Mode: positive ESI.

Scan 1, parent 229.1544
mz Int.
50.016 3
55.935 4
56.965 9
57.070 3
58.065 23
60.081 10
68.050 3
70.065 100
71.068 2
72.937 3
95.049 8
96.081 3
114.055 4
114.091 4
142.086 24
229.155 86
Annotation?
The ion is C11H21N2O3+. Likely class: Carboxylic acids and derivatives. Retention 1.7 min.
Peak assignments: 58.065 C3H8N+; 60.081 C3H10N+; 70.065 C4H8N+; 95.049 C6H7O+; 142.086 C7H12NO2+; 229.155 C11H21N2O3+ precursor
Chance of each structure for C11H20N2O3 [M]+: Tmap, CC(C(=O)N1CCCC1C(=O)[O-])[N+](C)(C)C (30%); something else (70%)

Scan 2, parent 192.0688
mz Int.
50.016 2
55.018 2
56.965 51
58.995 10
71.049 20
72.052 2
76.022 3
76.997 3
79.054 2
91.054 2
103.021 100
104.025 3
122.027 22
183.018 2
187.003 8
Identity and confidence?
Likely formula C7H13NO3S ([M+H]+, ion C7H14NO3S+). Likely class: Carboxylic acids and derivatives. Retention 1.8 min.
Peak assignments: 58.995 C2H3S+; 71.049 C4H7O+; 103.021 C4H7OS+; 122.027 C3H8NO2S+
Chance of each structure for C7H13NO3S [M+H]+: CC(=O)CCSCC(N)C(=O)O (in silico) (20%); NC(CSCC=CCO)C(=O)O (in silico) (3%); something else (77%)

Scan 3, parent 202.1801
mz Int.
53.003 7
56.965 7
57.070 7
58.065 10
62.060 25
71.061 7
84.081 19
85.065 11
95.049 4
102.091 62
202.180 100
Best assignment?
Neutral formula C11H23NO2 ([M+H]+); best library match 4-Hydroxy-1-(2-hydroxyethyl)-2,2,6,6-tetramethylpiperidine, SMILES N1(CCO)C(C)(C)CC(O)CC1(C)C. Retention 1.8 min.
Peak assignments: 57.070 C4H9+; 58.065 C3H8N+; 62.060 C2H8NO+; 84.081 C5H10N+ tetrahydropyridinium (piperidine type); 85.065 C5H9O+; 102.091 C5H12NO+; 202.180 C11H24NO2+ precursor

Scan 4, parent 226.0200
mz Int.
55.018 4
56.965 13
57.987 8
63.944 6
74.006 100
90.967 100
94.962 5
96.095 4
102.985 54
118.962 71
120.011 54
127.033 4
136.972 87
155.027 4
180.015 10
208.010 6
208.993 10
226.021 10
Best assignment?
Likely formula C6H11NO4S2 ([M+H]+, ion C6H12NO4S2+). Likely class: Carboxylic acids and derivatives. Retention 1.8 min.
Peak assignments: 55.018 C3H3O+; 74.006 C2H4NS+; 90.967 C2H3S2+; 94.962 CH3OS2+; 102.985 C3H3O2S+; 118.962 C3H3OS2+; 120.011 C3H6NO2S+; 136.972 C3H5O2S2+; 180.015 C5H10NO2S2+; 208.010 C6H10NO3S2+; 208.993 C6H9O4S2+; 226.021 C6H12NO4S2+ precursor
Chance of each structure for C6H11NO4S2 [M+H]+: 2-amino-3-(2-carboxyethyldisulfanyl)propanoic acid, NC(CSSCCC(=O)O)C(=O)O (in silico) (21%); 2-amino-3-(1-carboxyethyldisulfanyl)propanoic acid, CC(SSCC(N)C(=O)O)C(=O)O (4%); something else (75%)

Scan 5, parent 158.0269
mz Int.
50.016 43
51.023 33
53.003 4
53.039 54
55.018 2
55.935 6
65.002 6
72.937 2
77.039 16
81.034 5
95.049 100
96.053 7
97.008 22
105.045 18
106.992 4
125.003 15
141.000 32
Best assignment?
[M+H]+ of C6H7NO2S. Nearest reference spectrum Benzenesulfonamide, S(N)(=O)(=O)c1ccccc1; the fit is partial, so an isomer is as likely. Retention 1.9 min.
Peak assignments: 50.016 C4H2+•; 51.023 C4H3+; 53.039 C4H5+; 55.018 C3H3O+; 65.002 C4HO+; 77.039 C6H5+; 81.034 C5H5O+; 95.049 C6H7O+

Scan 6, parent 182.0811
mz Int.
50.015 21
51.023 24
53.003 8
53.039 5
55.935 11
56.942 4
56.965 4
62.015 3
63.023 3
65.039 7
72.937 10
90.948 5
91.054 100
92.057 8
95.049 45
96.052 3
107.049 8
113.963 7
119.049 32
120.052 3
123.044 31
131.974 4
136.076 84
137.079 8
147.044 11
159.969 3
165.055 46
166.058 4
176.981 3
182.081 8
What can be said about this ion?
Tentative: Tyrosine (C9H11NO3, [M+H]+), NC(Cc1ccc(O)cc1)C(=O)O, or a close isomer. Class: Organic acids and derivatives / Carboxylic acids and derivatives. Retention 1.9 min.
Peak assignments: 65.039 C5H5+; 91.054 C7H7+; 95.049 C6H7O+; 107.049 C7H7O+; 119.049 C8H7O+; 123.044 C7H7O2+; 136.076 C8H10NO+; 147.044 C9H7O2+; 165.055 C9H9O3+; 182.081 C9H12NO3+ precursor

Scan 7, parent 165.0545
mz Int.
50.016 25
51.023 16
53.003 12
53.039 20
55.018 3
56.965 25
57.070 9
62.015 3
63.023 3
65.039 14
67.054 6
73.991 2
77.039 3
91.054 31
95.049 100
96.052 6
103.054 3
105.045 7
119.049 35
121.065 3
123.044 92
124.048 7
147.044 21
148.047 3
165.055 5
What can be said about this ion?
The ion is C9H9O3+. Retention 1.9 min.
Peak assignments: 50.016 C4H2+•; 51.023 C4H3+; 53.003 C3HO+; 53.039 C4H5+; 65.039 C5H5+; 67.054 C5H7+; 91.054 C7H7+; 95.049 C6H7O+; 119.049 C8H7O+; 123.044 C7H7O2+; 147.044 C9H7O2+; 165.055 C9H9O3+ precursor

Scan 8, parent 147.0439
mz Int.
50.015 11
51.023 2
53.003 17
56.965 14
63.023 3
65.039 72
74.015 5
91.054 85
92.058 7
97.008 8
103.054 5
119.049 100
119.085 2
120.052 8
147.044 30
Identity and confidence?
The ion is C9H7O2+. Retention 1.9 min.
Peak assignments: 50.015 C4H2+•; 53.003 C3HO+; 65.039 C5H5+; 91.054 C7H7+; 103.054 C8H7+; 119.049 C8H7O+; 147.044 C9H7O2+ precursor

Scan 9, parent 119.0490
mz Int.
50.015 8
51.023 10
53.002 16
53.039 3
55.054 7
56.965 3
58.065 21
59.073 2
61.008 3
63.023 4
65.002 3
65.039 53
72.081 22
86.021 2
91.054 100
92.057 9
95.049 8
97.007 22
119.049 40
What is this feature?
The ion is C8H7O+. May be an in-source fragment. Retention 1.9 min.
Peak assignments: 51.023 C4H3+; 53.002 C3HO+; 65.039 C5H5+; 91.054 C7H7+; 119.049 C8H7O+ precursor

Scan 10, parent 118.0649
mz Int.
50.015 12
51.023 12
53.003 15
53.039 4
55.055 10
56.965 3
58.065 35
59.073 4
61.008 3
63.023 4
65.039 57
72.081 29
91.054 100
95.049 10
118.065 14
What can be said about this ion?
The ion is C8H8N+. Retention 1.9 min.
Peak assignments: 50.015 C4H2+•; 51.023 C4H3+; 53.039 C4H5+; 65.039 C5H5+; 91.054 C7H7+; 118.065 C8H8N+ precursor

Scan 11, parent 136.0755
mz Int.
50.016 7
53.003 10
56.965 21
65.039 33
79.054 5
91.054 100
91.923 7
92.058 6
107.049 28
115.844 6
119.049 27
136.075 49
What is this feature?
The ion is C8H10NO+. Likely class: Phenols. Retention 2.0 min.
Peak assignments: 53.003 C3HO+; 65.039 C5H5+; 79.054 C6H7+; 91.054 C7H7+; 107.049 C7H7O+; 119.049 C8H7O+; 136.075 C8H10NO+ precursor

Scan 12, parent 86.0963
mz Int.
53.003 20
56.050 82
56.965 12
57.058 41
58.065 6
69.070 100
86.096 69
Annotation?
The ion is C5H12N+. Retention 2.0 min.
Peak assignments: 56.050 C3H6N+; 58.065 C3H8N+; 69.070 C5H9+; 86.096 C5H12N+ precursor

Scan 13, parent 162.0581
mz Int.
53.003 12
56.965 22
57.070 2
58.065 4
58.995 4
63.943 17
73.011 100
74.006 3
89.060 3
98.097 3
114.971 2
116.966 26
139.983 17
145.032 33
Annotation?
The ion is C6H12NO2S+. Likely class: Carboxylic acids and derivatives. Retention 2.1 min.
Peak assignments: 53.003 C3HO+; 58.995 C2H3S+; 73.011 C3H5S+; 145.032 C6H9O2S+

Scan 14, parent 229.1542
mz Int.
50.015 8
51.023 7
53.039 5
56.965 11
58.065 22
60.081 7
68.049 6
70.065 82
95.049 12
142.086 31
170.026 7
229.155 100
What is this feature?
The ion is C11H21N2O3+. Likely class: Carboxylic acids and derivatives. Retention 2.1 min.
Peak assignments: 51.023 C4H3+; 53.039 C4H5+; 58.065 C3H8N+; 60.081 C3H10N+; 68.049 C4H6N+; 70.065 C4H8N+; 95.049 C6H7O+; 142.086 C7H12NO2+; 229.155 C11H21N2O3+ precursor
Chance of each structure for C11H20N2O3 [M]+: Tmap, CC(C(=O)N1CCCC1C(=O)[O-])[N+](C)(C)C (30%); something else (70%)

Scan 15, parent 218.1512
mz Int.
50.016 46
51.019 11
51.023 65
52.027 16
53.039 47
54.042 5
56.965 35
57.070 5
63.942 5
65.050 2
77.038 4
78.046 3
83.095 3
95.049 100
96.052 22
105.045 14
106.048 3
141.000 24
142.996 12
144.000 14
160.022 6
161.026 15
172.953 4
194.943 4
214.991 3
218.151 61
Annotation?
The ion is C12H21NNaO+. Another ion of the same compound would help confirm this. Retention 2.2 min.
Peak assignments: 50.016 C4H2+•; 51.023 C4H3+; 53.039 C4H5+; 57.070 C4H9+; 77.038 C6H5+; 95.049 C6H7O+; 218.151 C12H21NNaO+ precursor

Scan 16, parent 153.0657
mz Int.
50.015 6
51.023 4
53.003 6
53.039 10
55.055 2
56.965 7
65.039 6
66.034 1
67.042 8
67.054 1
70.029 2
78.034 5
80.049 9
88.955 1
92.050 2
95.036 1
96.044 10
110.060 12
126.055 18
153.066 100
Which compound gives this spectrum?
N1-Methyl-2-pyridone-5-carboxamide, Cn1cc(C(N)=O)ccc1=O; C7H8N2O2, [M+H]+. No standard was run. Likely class: Pyridines and derivatives. Retention 2.2 min.
Peak assignments: 50.015 C4H2+•; 51.023 C4H3+; 53.003 C3HO+; 53.039 C4H5+; 55.055 C4H7+; 65.039 C5H5+; 66.034 C4H4N+; 67.054 C5H7+; 70.029 C3H4NO+; 78.034 C5H4N+; 80.049 C5H6N+; 92.050 C6H6N+; 96.044 C5H6NO+; 110.060 C6H8NO+; 126.055 C6H8NO2+; 153.066 C7H9N2O2+ precursor
Chance of each structure for C7H8N2O2 [M+H]+: N1-Methyl-2-pyridone-5-carboxamide, Cn1cc(C(N)=O)ccc1=O (92%); something else (8%)

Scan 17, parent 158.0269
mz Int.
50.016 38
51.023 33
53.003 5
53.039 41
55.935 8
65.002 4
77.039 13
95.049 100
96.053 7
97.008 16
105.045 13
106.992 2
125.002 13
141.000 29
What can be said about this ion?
Tentative: Benzenesulfonamide (C6H7NO2S, [M+H]+), c1(S(N)(=O)=O)ccccc1, or a close isomer. Retention 2.3 min.
Peak assignments: 50.016 C4H2+•; 51.023 C4H3+; 53.039 C4H5+; 65.002 C4HO+; 77.039 C6H5+; 95.049 C6H7O+

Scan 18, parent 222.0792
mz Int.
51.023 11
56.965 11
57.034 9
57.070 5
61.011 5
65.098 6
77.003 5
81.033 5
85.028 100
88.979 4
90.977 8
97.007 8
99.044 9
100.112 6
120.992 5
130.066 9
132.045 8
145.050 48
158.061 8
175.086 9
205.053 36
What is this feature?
Ion formula probably C8H16NO4S+. Retention 2.3 min.
Peak assignments: 51.023 C4H3+; 57.034 C3H5O+; 57.070 C4H9+; 61.011 C2H5S+; 81.033 C5H5O+; 85.028 C4H5O2+; 99.044 C5H7O2+; 100.112 C6H14N+; 132.045 C8H6NO+; 145.050 C6H9O4+; 205.053 C8H13O4S+

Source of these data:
Species: Homo sapiens
Mass spectrometer: Q Exactive
Material: plasma
Clinical group: first episode psychosis
Project: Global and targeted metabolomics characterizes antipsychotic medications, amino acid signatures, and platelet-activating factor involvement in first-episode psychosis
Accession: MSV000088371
